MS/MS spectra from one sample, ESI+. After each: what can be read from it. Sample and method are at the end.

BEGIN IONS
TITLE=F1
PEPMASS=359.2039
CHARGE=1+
177.0881 72
178.0913 8
207.0988 100 C7H15N2O5+
208.0994 8
253.1385 6
283.1515 53 C11H19N6O3+ (C3H8O2 lost)
284.1535 10
END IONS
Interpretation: The ion is C14H27N6O5+. (p = 0.97). Elutes at 3.9 min.
Structure candidates for C14H28N6O6 [M+H-H2O]+, most likely first: COCN(CO)c1nc(N(COC)COC)nc(N(COC)COC)n1 (0.30); not listed (0.70)

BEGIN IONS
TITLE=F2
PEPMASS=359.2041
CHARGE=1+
177.0879 100
178.0886 9
207.0984 96 C7H15N2O5+
208.1020 8
253.1404 4 C10H17N6O2+
283.1508 60 C11H19N6O3+ (C3H8O2 lost)
284.1533 10
329.1906 2
END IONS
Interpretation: The ion is C14H27N6O5+. (p = 0.97). Elutes at 3.9 min.
Structure candidates for C14H28N6O6 [M+H-H2O]+, most likely first: COCN(CO)c1nc(N(COC)COC)nc(N(COC)COC)n1 (0.30); not listed (0.70)

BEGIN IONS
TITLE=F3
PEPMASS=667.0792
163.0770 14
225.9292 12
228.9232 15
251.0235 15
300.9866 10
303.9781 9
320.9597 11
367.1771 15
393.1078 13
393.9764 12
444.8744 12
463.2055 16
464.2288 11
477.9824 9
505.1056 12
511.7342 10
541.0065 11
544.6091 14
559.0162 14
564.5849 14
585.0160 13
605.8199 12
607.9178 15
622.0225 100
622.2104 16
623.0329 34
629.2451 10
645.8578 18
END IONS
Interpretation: No confident match or formula. Elutes at 4.1 min.

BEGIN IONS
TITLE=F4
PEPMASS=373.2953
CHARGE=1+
81.0657 5
119.0837 12
125.0965 7 C8H13O+
141.1265 15 C9H17O+
142.1283 7
173.1563 6
179.1434 5 C12H19O+
183.1668 7
207.0159 6
253.2613 5
281.2476 8 C18H33O2+ (C3H8O3 lost)
296.2054 4
299.2563 24 C18H35O3+ (C3H6O2 lost)
300.2619 16
309.9279 7
319.3000 4
331.2163 5
348.1707 3
354.3299 6
355.2247 8
355.2823 100 C21H39O4+ (H2O lost)
355.3672 8
356.2490 4
356.2889 20
356.3163 11
357.2950 5
360.3772 3
366.3197 5
END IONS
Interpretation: The ion is C21H41O5+. (p = 0.97). Elutes at 6.3 min.

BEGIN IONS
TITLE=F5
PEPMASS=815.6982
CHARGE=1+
184.0717 100
184.8780 4
185.0764 12
186.0761 4
197.9913 4
198.8594 3
199.0831 3
231.0703 3
342.8493 5
367.2359 4
369.2407 3
381.2021 4
381.2867 5 C18H42N2O4P+
427.2448 3
429.7920 3
434.8121 3
451.3072 3
455.9618 3
493.0338 4
534.4301 3
576.9697 4
632.2022 3
697.1948 3
699.8792 3
776.9133 4
797.7022 3
813.6472 3
815.7043 45 precursor
END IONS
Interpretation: Lipid: SM 42:1;O2 (C47H95N2O6P, [M+H]+). Sum composition; the individual chains are not resolved. Elutes at 7.0 min.

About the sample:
Source: Homo sapiens
Instrument: maXis
Clinical group: healthy, caries free
Extract: methanol-water (4:1)
Material: saliva
Dentition stage: Mixed
Method: C18 reverse phase, ESI positive, maXis
Dataset: Children Saliva
Repository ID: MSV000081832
